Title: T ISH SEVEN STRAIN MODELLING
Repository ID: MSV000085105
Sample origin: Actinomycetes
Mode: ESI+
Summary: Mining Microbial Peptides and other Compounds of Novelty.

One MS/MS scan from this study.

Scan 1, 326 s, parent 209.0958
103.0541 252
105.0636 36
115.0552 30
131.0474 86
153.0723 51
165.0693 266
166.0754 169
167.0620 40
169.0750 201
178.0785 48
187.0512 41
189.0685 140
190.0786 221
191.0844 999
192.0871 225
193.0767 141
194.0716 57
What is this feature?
C15H13O+; most likely C15H12O as [M+H]+. No structure assigned.
Annotated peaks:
103.0541 = C8H7+
165.0693 = C13H9+ (C2H4O lost)
191.0844 = C15H11+ (H2O lost)
Possible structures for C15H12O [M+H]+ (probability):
Dibenzosuberone, O=C1c2ccccc2CCc2ccccc21, p=38%
OC1c2ccccc2C=Cc2ccccc21, p=4%
not listed, p=58%
